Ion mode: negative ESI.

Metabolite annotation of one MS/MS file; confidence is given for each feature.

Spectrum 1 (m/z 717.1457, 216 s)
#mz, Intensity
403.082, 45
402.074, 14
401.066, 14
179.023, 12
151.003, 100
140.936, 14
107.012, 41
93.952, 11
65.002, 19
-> Ion C36H29O16-, likely [M-H]- of C36H30O16; structure open. Likely class: Flavonoids. Estimated probability 0.96.
Chance of each structure for C36H30O16 [M-H]-: fukugiside, O=C1c2c(O)cc(O)cc2OC(c2ccc(O)cc2)C1c1c(OC2OC(CO)C(O)C(O)C2O)cc(O)c2c(=O)cc(-c3ccc(O)c(O)c3)oc12 45%; something else 55%
Peaks: 401.066 C23H13O7-; 402.074 C23H14O7-•; 403.082 C23H15O7-

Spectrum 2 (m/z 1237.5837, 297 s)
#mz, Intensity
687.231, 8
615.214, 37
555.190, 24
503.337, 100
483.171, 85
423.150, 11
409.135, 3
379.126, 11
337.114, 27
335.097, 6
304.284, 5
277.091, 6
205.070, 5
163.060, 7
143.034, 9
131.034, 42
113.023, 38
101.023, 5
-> Ion C58H93O28-, likely [M+HCOO]- of C57H92O26; structure open. Likely class: Prenol lipids. Estimated probability 0.95.
Peaks: 277.091 C11H17O8-; 335.097 C13H19O10-; 337.114 C13H21O10-; 379.126 C15H23O11-; 423.150 C17H27O12-; 483.171 C19H31O14-; 503.337 C30H47O6-

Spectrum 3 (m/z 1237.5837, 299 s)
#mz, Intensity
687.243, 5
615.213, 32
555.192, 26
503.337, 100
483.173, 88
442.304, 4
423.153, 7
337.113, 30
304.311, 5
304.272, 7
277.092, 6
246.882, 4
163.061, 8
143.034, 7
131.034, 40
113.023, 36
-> Ion C58H93O28-, likely [M+HCOO]- of C57H92O26; structure open. Estimated probability 0.94.
Peaks: 163.061 C6H11O5-; 277.092 C11H17O8-; 337.113 C13H21O10-; 423.153 C17H27O12-; 503.337 C30H47O6-

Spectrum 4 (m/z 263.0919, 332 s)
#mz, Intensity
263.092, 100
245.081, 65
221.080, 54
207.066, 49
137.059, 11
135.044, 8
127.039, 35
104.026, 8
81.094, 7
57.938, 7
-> The ion is C14H15O5-. Estimated probability 0.99.
Peaks: 104.026 C7H4O-•; 207.066 C11H11O4- (loss of C3H4O); 245.081 C14H13O4- (loss of H2O); 263.092 C14H15O5- precursor

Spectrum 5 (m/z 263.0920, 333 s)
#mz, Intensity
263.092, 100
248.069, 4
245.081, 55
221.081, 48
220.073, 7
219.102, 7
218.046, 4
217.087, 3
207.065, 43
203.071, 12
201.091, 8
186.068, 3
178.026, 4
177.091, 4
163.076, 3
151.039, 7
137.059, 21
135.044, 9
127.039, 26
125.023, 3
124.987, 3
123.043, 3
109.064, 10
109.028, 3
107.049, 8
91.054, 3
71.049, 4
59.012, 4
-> The ion is C14H15O5-. Estimated probability 1.00.
Peaks: 163.076 C10H11O2- (loss of C4H4O3); 201.091 C13H13O2- (loss of CH2O3); 203.071 C12H11O3- (loss of C2H4O2); 207.065 C11H11O4- (loss of C3H4O); 217.087 C13H13O3- (loss of CH2O2); 219.102 C13H15O3- (loss of CO2); 220.073 C12H12O4-•; 221.081 C12H13O4- (loss of C2H2O); 245.081 C14H13O4- (loss of H2O); 263.092 C14H15O5- precursor
